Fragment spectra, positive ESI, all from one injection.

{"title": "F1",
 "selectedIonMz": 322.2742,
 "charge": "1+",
 "data": [[84.045, 2, "C4H6NO+"], [84.081, 17, "C5H10N+"], [95.086, 2, "C7H11+"], [98.061, 6, "C5H8NO+"], [101.060, 39, "C5H9O2+"], [105.070, 2, "C8H9+"], [116.071, 7, "C5H10NO2+"], [118.087, 28, "C5H12NO2+"], [119.086, 2, "C9H11+"], [130.087, 20, "C6H12NO2+"], [133.101, 2], [135.044, 2, "C8H7O2+"], [145.101, 2], [147.081, 3, "C10H11O+"], [152.106, 3], [159.117, 2, "C12H15+"], [165.091, 2, "C10H13O2+"], [166.159, 4, "C11H20N+"], [184.133, 27, "C10H18NO2+"], [186.149, 20, "C10H20NO2+"], [198.149, 9, "C11H20NO2+"], [214.159, 2], [229.182, 2], [231.179, 2], [245.154, 2], [252.196, 21, "C15H26NO2+"], [254.212, 43, "C15H28NO2+"], [259.169, 3], [262.147, 2], [287.164, 5], [290.140, 3], [290.175, 3], [303.215, 2], [305.139, 2], [305.175, 7], [322.274, 100, "C20H36NO2+ (precursor)"]]}
-> Likely formula C20H35NO2 ([M+H]+, ion C20H36NO2+). Estimated probability 0.88. Observed at 478 s.

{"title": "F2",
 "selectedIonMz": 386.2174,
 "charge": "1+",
 "data": [[93.070, 17, "C7H9+"], [105.070, 16, "C8H9+"], [107.086, 16, "C8H11+"], [109.102, 14, "C8H13+"], [119.086, 20, "C9H11+"], [131.086, 24, "C10H11+"], [133.101, 19], [134.081, 16], [145.101, 26], [147.117, 14, "C11H15+"], [157.101, 17, "C12H13+"], [159.117, 20, "C12H15+"], [171.117, 39, "C13H15+"], [173.133, 100, "C13H17+"], [179.107, 20, "C11H15O2+"], [203.106, 21, "C13H15O2+"], [206.154, 34, "C13H20NO+"], [213.164, 28, "C16H21+"], [217.122, 16], [221.117, 25], [222.149, 20, "C13H20NO2+"], [224.165, 45, "C13H22NO2+"], [231.102, 17], [231.138, 18], [245.117, 14], [247.170, 39, "C16H23O2+"], [253.143, 16], [259.133, 23], [273.149, 22, "C17H21O3+"], [277.143, 17], [291.159, 26, "C17H23O4+"], [309.134, 16, "C16H21O6+"], [319.154, 29, "C18H23O5+"], [337.128, 29], [337.165, 33, "C18H25O6+"], [351.180, 21, "C19H27O6+"]]}
-> Composition C19H32NO7+; not identified further. Estimated probability 0.97. Observed at 479 s.

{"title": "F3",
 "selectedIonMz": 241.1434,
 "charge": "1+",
 "data": [[79.055, 6, "C6H7+"], [81.071, 8, "C6H9+"], [93.070, 15, "C7H9+"], [95.086, 12, "C7H11+"], [99.045, 5], [105.070, 7, "C8H9+"], [107.086, 33, "C8H11+"], [109.102, 10], [119.086, 18, "C9H11+"], [121.065, 6, "C8H9O+"], [121.101, 100, "C9H13+"], [123.081, 14, "C8H11O+"], [125.096, 34], [133.101, 11], [135.081, 7, "C9H11O+"], [135.117, 96, "C10H15+"], [139.076, 5, "C8H11O2+"], [145.101, 20], [149.096, 9, "C10H13O+"], [153.091, 5], [153.128, 10], [159.117, 13, "C12H15+"], [161.096, 8, "C11H13O+"], [163.112, 57, "C11H15O+"], [165.091, 13, "C10H13O2+"], [167.070, 9, "C9H11O3+"], [177.128, 22, "C12H17O+"], [179.107, 7, "C11H15O2+"], [181.122, 39, "C11H17O2+"], [187.112, 4, "C13H15O+"], [191.107, 9, "C12H15O2+"], [195.138, 8], [205.122, 52, "C13H17O2+"], [209.117, 15, "C12H17O3+"], [223.133, 35, "C13H19O3+"], [241.143, 61, "C13H21O4+ (precursor)"]]}
-> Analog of 12-hydroxyjasmonic acid (O=C(O)CC1CCC(=O)C1CC=CCCO); mass difference +14.0157, +CH2. Ion C13H21O4+, neutral C13H20O4. Treat the relationship as a lead only. Observed at 482 s.

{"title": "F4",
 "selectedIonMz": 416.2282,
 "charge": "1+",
 "data": [[81.071, 12, "C6H9+"], [85.065, 12, "C5H9O+"], [95.050, 12, "C6H7O+"], [95.086, 14, "C7H11+"], [105.070, 11, "C8H9+"], [107.086, 16, "C8H11+"], [109.065, 12, "C7H9O+"], [131.086, 12, "C10H11+"], [133.102, 11], [145.101, 11], [167.071, 12, "C9H11O3+"], [173.096, 12], [177.092, 14, "C11H13O2+"], [187.112, 13, "C13H15O+"], [205.086, 17, "C12H13O3+"], [215.107, 13, "C14H15O2+"], [219.101, 23, "C13H15O3+"], [229.123, 19], [243.138, 21], [247.133, 27], [257.118, 19], [261.148, 17], [271.133, 24, "C17H19O3+"], [275.128, 55], [289.143, 54], [293.138, 26], [299.129, 15, "C18H19O4+"], [303.160, 21, "C18H23O4+"], [307.155, 23, "C17H23O5+"], [317.139, 100, "C18H21O5+"], [321.170, 26, "C18H25O5+"], [331.154, 20, "C19H23O5+"], [335.150, 27, "C18H23O6+"], [349.165, 83, "C19H25O6+"], [367.175, 36, "C19H27O7+"], [381.195, 15]]}
-> Likely formula C20H30O8 ([M+NH4]+, ion C20H34NO8+). Estimated probability 0.97. Observed at 491 s.

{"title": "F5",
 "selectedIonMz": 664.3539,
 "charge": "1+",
 "data": [[79.055, 14, "C6H7+"], [81.071, 13, "C6H9+"], [85.029, 12, "C4H5O2+"], [91.055, 21, "C7H7+"], [93.071, 19, "C7H9+"], [95.050, 14, "C6H7O+"], [95.086, 26, "C7H11+"], [97.029, 9, "C5H5O2+"], [97.065, 10, "C6H9O+"], [99.081, 8, "C6H11O+"], [105.070, 23, "C8H9+"], [107.049, 8, "C7H7O+"], [107.086, 14, "C8H11+"], [117.071, 8, "C9H9+"], [119.086, 16, "C9H11+"], [121.102, 21, "C9H13+"], [123.081, 8, "C8H11O+"], [131.086, 17, "C10H11+"], [133.101, 41], [135.081, 10, "C9H11O+"], [135.117, 15, "C10H15+"], [145.101, 17], [147.117, 30, "C11H15+"], [149.097, 9, "C10H13O+"], [157.101, 16, "C12H13+"], [159.117, 11, "C12H15+"], [161.096, 8, "C11H13O+"], [161.133, 9, "C12H17+"], [171.117, 17, "C13H15+"], [173.096, 8, "C12H13O+"], [192.138, 100, "C12H18NO+"], [193.142, 59], [194.145, 13], [203.179, 8, "C15H23+"], [213.164, 32, "C16H21+"], [231.175, 21, "C16H23O+"]]}
-> Composition C31H54NO14+; not identified further. Class: Glycerolipids. Estimated probability 1.00. Observed at 505 s.

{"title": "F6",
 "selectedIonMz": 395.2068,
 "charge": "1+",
 "data": [[81.071, 40, "C6H9+"], [93.070, 38, "C7H9+"], [95.086, 38, "C7H11+"], [105.070, 43, "C8H9+"], [107.086, 47, "C8H11+"], [119.086, 52, "C9H11+"], [131.086, 40, "C10H11+"], [133.101, 42], [135.081, 39, "C9H11O+"], [145.102, 51], [147.080, 41, "C10H11O+"], [157.101, 44, "C12H13+"], [159.117, 37, "C12H15+"], [161.097, 39, "C11H13O+"], [171.117, 47, "C13H15+"], [173.096, 45, "C12H13O+"], [187.112, 87, "C13H15O+"], [197.097, 36, "C14H13O+"], [197.133, 36, "C15H17+"], [215.107, 41, "C14H15O2+"], [229.123, 54, "C15H17O2+"], [239.144, 43], [243.102, 37], [243.138, 43, "C16H19O2+"], [257.118, 41], [257.154, 59, "C17H21O2+"], [267.138, 36, "C18H19O2+"], [285.149, 68, "C18H21O3+"], [288.130, 39], [299.165, 100, "C19H23O3+"], [303.160, 72, "C18H23O4+"], [317.175, 81, "C19H25O4+"], [345.168, 78], [346.173, 69], [363.186, 37], [378.199, 50]]}
-> Likely formula C21H30O7 ([M+H]+, ion C21H31O7+). Estimated probability 0.87. Observed at 509 s.

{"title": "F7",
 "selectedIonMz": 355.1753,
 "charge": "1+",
 "data": [[81.071, 40, "C6H9+"], [93.070, 48, "C7H9+"], [95.050, 42, "C6H7O+"], [95.086, 44, "C7H11+"], [105.070, 40, "C8H9+"], [107.086, 54, "C8H11+"], [109.065, 60, "C7H9O+"], [109.101, 52, "C8H13+"], [119.086, 68, "C9H11+"], [121.065, 41, "C8H9O+"], [121.101, 45, "C9H13+"], [143.086, 55, "C11H11+"], [157.101, 83, "C12H13+"], [159.117, 52, "C12H15+"], [165.091, 44, "C10H13O2+"], [171.117, 44, "C13H15+"], [175.112, 50, "C12H15O+"], [185.096, 71, "C13H13O+"], [197.117, 39, "C11H17O3+"], [199.112, 74], [203.107, 90, "C13H15O2+"], [213.091, 51], [217.123, 78, "C14H17O2+"], [227.108, 85, "C15H15O2+"], [231.102, 63], [245.117, 100, "C15H17O3+"], [255.101, 51], [259.133, 53, "C16H19O3+"], [263.126, 46], [273.112, 99, "C16H17O4+"], [277.143, 63], [281.138, 54], [291.123, 48, "C16H19O5+"], [305.139, 86, "C17H21O5+"], [323.150, 83, "C17H23O6+"], [338.233, 80]]}
-> Likely formula C18H26O7 ([M+H]+, ion C18H27O7+). Estimated probability 0.96. Observed at 513 s.

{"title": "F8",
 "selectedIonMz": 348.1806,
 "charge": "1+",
 "data": [[91.055, 3], [93.070, 3], [105.070, 5, "C8H9+"], [107.086, 2], [119.086, 4], [133.101, 2], [147.080, 5, "C10H11O+"], [158.096, 5, "C11H12N+"], [161.096, 2], [174.091, 7, "C11H12NO+"], [186.127, 3], [189.091, 5, "C12H13O2+"], [202.122, 3], [207.101, 3], [214.123, 79, "C14H16NO+"], [214.158, 3], [221.117, 2], [230.117, 3], [231.179, 2], [242.118, 40, "C15H16NO2+"], [246.149, 39, "C15H20NO2+"], [249.113, 3], [256.135, 4], [262.144, 7, "C15H20NO3+"], [267.123, 5, "C14H19O5+"], [274.144, 100, "C16H20NO3+"], [284.128, 23, "C17H18NO3+"], [288.131, 3], [299.166, 5], [313.180, 4], [316.155, 79, "C18H22NO4+"], [329.235, 16], [329.737, 22], [330.242, 5], [331.191, 5], [348.181, 14, "C19H26NO5+ (precursor)"]]}
-> Likely formula C19H25NO5 ([M+H]+, ion C19H26NO5+). Estimated probability 0.97. Observed at 525 s.

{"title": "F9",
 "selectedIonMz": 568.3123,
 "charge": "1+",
 "data": [[81.071, 10, "C6H9+"], [91.055, 9, "C7H7+"], [93.071, 11, "C7H9+"], [95.050, 19, "C6H7O+"], [95.086, 9, "C7H11+"], [107.086, 10, "C8H11+"], [109.065, 12, "C7H9O+"], [111.044, 11, "C6H7O2+"], [119.086, 10, "C9H11+"], [121.065, 8, "C8H9O+"], [123.081, 9, "C8H11O+"], [131.086, 9, "C10H11+"], [133.065, 10, "C9H9O+"], [133.102, 9], [135.081, 13, "C9H11O+"], [137.060, 11, "C8H9O2+"], [147.081, 8, "C10H11O+"], [149.096, 10, "C10H13O+"], [151.075, 12, "C9H11O2+"], [153.091, 8, "C9H13O2+"], [159.080, 10, "C11H11O+"], [161.096, 9, "C11H13O+"], [163.076, 8, "C10H11O2+"], [173.097, 9, "C12H13O+"], [177.091, 23, "C11H13O2+"], [185.097, 9, "C13H13O+"], [189.091, 9, "C12H13O2+"], [191.107, 9, "C12H15O2+"], [201.092, 8, "C13H13O2+"], [203.107, 12, "C13H15O2+"], [375.180, 9, "C21H27O6+"], [447.218, 13], [465.228, 46, "C28H33O6+"], [483.239, 84, "C28H35O7+"], [501.250, 100, "C28H37O8+"], [519.265, 17]]}
-> Likely formula C29H42O10 ([M+NH4]+, ion C29H46NO10+). Estimated probability 0.97. Observed at 527 s.

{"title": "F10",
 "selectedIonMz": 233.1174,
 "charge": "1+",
 "data": [[81.070, 6, "C6H9+"], [91.055, 9, "C7H7+"], [93.070, 6, "C7H9+"], [105.070, 12, "C8H9+"], [117.070, 16, "C9H9+"], [119.086, 12, "C9H11+"], [121.102, 6, "C9H13+"], [129.070, 9, "C10H9+"], [131.086, 42, "C10H11+"], [133.102, 8], [141.070, 8, "C11H9+"], [145.065, 13, "C10H9O+"], [145.101, 34], [149.096, 7, "C10H13O+"], [150.091, 6], [155.086, 18, "C12H11+"], [157.065, 6, "C11H9O+"], [157.102, 6, "C12H13+"], [159.081, 66, "C11H11O+"], [159.117, 38, "C12H15+"], [171.117, 6, "C13H15+"], [173.096, 81, "C12H13O+"], [173.133, 27], [177.091, 7, "C11H13O2+"], [183.081, 9, "C13H11O+"], [187.112, 11, "C13H15O+"], [187.148, 9], [191.106, 9], [191.121, 15], [192.102, 6], [201.091, 100, "C13H13O2+"], [201.128, 13], [205.121, 9], [215.105, 11], [215.142, 12], [219.102, 49, "C13H15O3+"]]}
-> Composition C14H17O3+; not identified further. Estimated probability 1.00. Observed at 530 s.

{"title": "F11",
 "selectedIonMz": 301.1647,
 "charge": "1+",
 "data": [[87.045, 4, "C4H7O2+"], [93.070, 5, "C7H9+"], [95.086, 4, "C7H11+"], [105.070, 4], [107.086, 9, "C8H11+"], [115.039, 50, "C5H7O3+"], [121.065, 4, "C8H9O+"], [121.101, 8, "C9H13+"], [131.086, 18, "C10H11+"], [133.101, 3], [135.081, 7, "C9H11O+"], [145.101, 5], [149.096, 21, "C10H13O+"], [153.055, 6, "C8H9O3+"], [159.080, 5, "C11H11O+"], [163.112, 4], [173.096, 5, "C12H13O+"], [174.099, 4], [177.091, 24], [181.122, 6, "C11H17O2+"], [191.107, 7, "C12H15O2+"], [195.101, 4], [199.112, 3], [201.092, 4], [202.094, 8], [209.117, 61, "C12H17O3+"], [213.074, 3], [219.102, 4, "C13H15O3+"], [234.121, 4], [237.111, 9], [240.232, 41], [241.143, 100, "C13H21O4+"], [251.127, 5], [269.138, 46, "C14H21O5+"], [283.132, 4], [283.169, 4]]}
-> Likely formula C15H24O6 ([M+H]+, ion C15H25O6+). Estimated probability 0.99. Observed at 531 s.

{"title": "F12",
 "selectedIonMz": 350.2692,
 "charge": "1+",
 "data": [[79.055, 8, "C6H7+"], [81.071, 17, "C6H9+"], [93.071, 13, "C7H9+"], [95.086, 16, "C7H11+"], [105.070, 16, "C8H9+"], [107.086, 14, "C8H11+"], [109.065, 9, "C7H9O+"], [109.102, 10, "C8H13+"], [119.086, 19, "C9H11+"], [121.065, 8, "C8H9O+"], [121.101, 11, "C9H13+"], [133.101, 12], [135.081, 15, "C9H11O+"], [137.060, 24, "C8H9O2+"], [145.101, 9], [147.117, 8, "C11H15+"], [157.101, 8, "C12H13+"], [159.117, 11, "C12H15+"], [161.097, 8, "C11H13O+"], [163.076, 24, "C10H11O2+"], [169.086, 8, "C9H13O3+"], [175.149, 20, "C13H19+"], [187.112, 9, "C13H15O+"], [229.159, 13], [241.123, 8], [255.138, 10], [273.149, 9], [287.164, 9], [301.144, 10], [314.247, 10], [315.159, 11], [315.196, 14], [332.259, 26, "C21H34NO2+"], [333.170, 20], [333.207, 13], [350.270, 100, "C21H36NO3+ (precursor)"]]}
-> Composition C21H36NO3+; not identified further. Estimated probability 1.00. Observed at 548 s.

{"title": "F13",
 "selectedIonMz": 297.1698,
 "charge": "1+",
 "data": [[81.070, 6, "C6H9+"], [85.029, 34, "C4H5O2+"], [91.055, 8, "C7H7+"], [93.071, 7, "C7H9+"], [95.086, 6, "C7H11+"], [105.070, 9, "C8H9+"], [107.086, 11, "C8H11+"], [117.055, 12, "C5H9O3+"], [119.086, 8, "C9H11+"], [121.065, 7, "C8H9O+"], [121.101, 8, "C9H13+"], [129.070, 7, "C10H9+"], [131.049, 6, "C9H7O+"], [131.086, 18, "C10H11+"], [135.080, 6, "C9H11O+"], [141.070, 14, "C11H9+"], [143.085, 8, "C11H11+"], [145.101, 20], [149.096, 8, "C10H13O+"], [155.086, 10, "C12H11+"], [159.081, 9, "C11H11O+"], [159.117, 12, "C12H15+"], [163.112, 8, "C11H15O+"], [169.101, 46, "C13H13+"], [173.096, 15], [179.085, 10, "C14H11+"], [187.112, 30, "C13H15O+"], [191.106, 7], [197.096, 42, "C14H13O+"], [205.122, 16, "C13H17O2+"], [215.107, 100, "C14H15O2+"], [219.138, 12, "C14H19O2+"], [233.117, 21, "C14H17O3+"], [237.146, 9], [247.133, 21, "C15H19O3+"], [265.144, 9, "C15H21O4+"]]}
-> Likely formula C16H24O5 ([M+H]+, ion C16H25O5+). Estimated probability 0.92. Observed at 558 s.

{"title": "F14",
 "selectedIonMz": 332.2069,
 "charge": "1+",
 "data": [[81.070, 5, "C6H9+"], [93.071, 6, "C7H9+"], [95.086, 6, "C7H11+"], [105.070, 5, "C8H9+"], [107.086, 7, "C8H11+"], [119.086, 8, "C9H11+"], [121.065, 7, "C8H9O+"], [121.101, 10, "C9H13+"], [131.085, 6, "C10H11+"], [135.081, 9, "C9H11O+"], [135.117, 7, "C10H15+"], [139.039, 12, "C7H7O3+"], [145.101, 14], [149.096, 13, "C10H13O+"], [159.081, 6, "C11H11O+"], [159.117, 5, "C12H15+"], [163.076, 5, "C10H11O2+"], [163.112, 26, "C11H15O+"], [173.096, 27, "C12H13O+"], [177.091, 12, "C11H13O2+"], [191.107, 87], [201.091, 15, "C13H13O2+"], [205.122, 17, "C13H17O2+"], [219.102, 45, "C13H15O3+"], [223.133, 38, "C13H19O3+"], [233.117, 13, "C14H17O3+"], [251.128, 100, "C14H19O4+"], [255.160, 10, "C14H23O4+"], [265.143, 5], [270.280, 7], [283.155, 25, "C15H23O5+"], [297.149, 5], [300.164, 5], [301.165, 5, "C15H25O6+"], [315.160, 9], [315.195, 5]]}
-> Likely formula C16H26O6 ([M+NH4]+, ion C16H30NO6+). Estimated probability 0.97. Observed at 564 s.

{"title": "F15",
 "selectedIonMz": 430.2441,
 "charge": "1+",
 "data": [[79.055, 26, "C6H7+"], [81.070, 49, "C6H9+"], [85.065, 53, "C5H9O+"], [93.070, 26, "C7H9+"], [105.070, 28, "C8H9+"], [107.086, 31, "C8H11+"], [109.065, 39, "C7H9O+"], [119.086, 30, "C9H11+"], [121.065, 51, "C8H9O+"], [126.091, 28], [133.101, 43], [145.101, 28], [149.096, 26, "C10H13O+"], [159.081, 26, "C11H11O+"], [161.096, 34, "C11H13O+"], [171.117, 26, "C13H15+"], [173.096, 29, "C12H13O+"], [199.112, 25, "C14H15O+"], [213.128, 26, "C15H17O+"], [215.107, 29, "C14H15O2+"], [217.123, 38, "C14H17O2+"], [229.122, 33], [243.138, 34], [271.134, 35], [275.128, 43], [285.149, 30, "C18H21O3+"], [289.144, 58], [303.159, 45, "C18H23O4+"], [317.139, 100, "C18H21O5+"], [321.170, 33, "C18H25O5+"], [331.154, 39, "C19H23O5+"], [345.170, 26, "C20H25O5+"], [349.165, 94, "C19H25O6+"], [363.180, 29, "C20H27O6+"], [381.148, 67], [381.191, 38, "C20H29O7+"]]}
-> Composition C21H36NO8+; not identified further. Estimated probability 0.97. Observed at 566 s.

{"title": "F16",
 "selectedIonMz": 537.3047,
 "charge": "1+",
 "data": [[79.055, 2], [81.071, 3, "C6H9+"], [91.055, 3, "C7H7+"], [93.070, 3, "C7H9+"], [95.050, 3, "C6H7O+"], [95.086, 4, "C7H11+"], [105.070, 3, "C8H9+"], [107.086, 3, "C8H11+"], [109.065, 3, "C7H9O+"], [109.102, 3, "C8H13+"], [119.086, 3, "C9H11+"], [121.102, 3, "C9H13+"], [131.086, 3, "C10H11+"], [133.102, 3], [135.081, 3, "C9H11O+"], [145.101, 3], [147.081, 2, "C10H11O+"], [147.117, 2, "C11H15+"], [149.097, 2, "C10H13O+"], [157.102, 2, "C12H13+"], [159.117, 2, "C12H15+"], [161.133, 2, "C12H17+"], [191.108, 2], [195.101, 2], [303.192, 8], [309.130, 4], [321.202, 6], [385.274, 2, "C25H37O3+"], [393.187, 6], [429.262, 12, "C24H38NaO5+"], [447.275, 2], [470.227, 2], [501.282, 2], [501.378, 2], [519.294, 53, "C27H44NaO8+"], [537.305, 100, "C27H46NaO9+ (precursor)"]]}
-> Likely formula C27H46O9 ([M+Na]+, ion C27H46NaO9+). Estimated probability 0.97. Observed at 579 s.

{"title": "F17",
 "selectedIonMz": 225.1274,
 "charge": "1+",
 "data": [[81.069, 2], [93.069, 1], [95.085, 2], [105.069, 2], [107.084, 2], [109.064, 2], [109.100, 2], [119.086, 2], [121.100, 1], [123.079, 2], [123.116, 1], [133.101, 3], [137.095, 1], [147.117, 4], [151.074, 1], [151.112, 3], [155.086, 2], [165.069, 1], [165.091, 3], [165.128, 3], [169.101, 12, "C13H13+"], [175.112, 1], [179.086, 1], [180.093, 2], [181.101, 1], [182.109, 3], [183.117, 2], [189.127, 2], [191.085, 1], [192.093, 47, "C15H12+•"], [193.123, 3], [195.117, 17, "C15H15+"], [197.132, 10, "C15H17+"], [207.117, 60, "C16H15+"], [210.104, 15, "C15H14O+•"], [225.128, 100, "C16H17O+ (precursor)"]]}
-> Composition C16H17O+; not identified further. Estimated probability 0.99. Observed at 583 s.

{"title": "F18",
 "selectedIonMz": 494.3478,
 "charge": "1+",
 "data": [[86.097, 13], [125.000, 7], [184.074, 100], [236.149, 11, "C10H22NO5+"], [476.338, 3], [494.349, 31, "C28H48NO6+ (precursor)"]]}
-> Level 3: LDGTS 18:4 | C28H47NO6 | [M+H]+. The chain is known only by its carbons and double bonds. Observed at 585 s.

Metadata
Source given for the study: environmental samples
Mass spectrometer: Q Exactive
Study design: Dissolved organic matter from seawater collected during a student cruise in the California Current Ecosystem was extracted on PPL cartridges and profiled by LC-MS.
Sample: setting: California Current Ecosystem, open ocean; extract: solid-phase extraction, PPL cartridge; material: seawater dissolved organic matter
Data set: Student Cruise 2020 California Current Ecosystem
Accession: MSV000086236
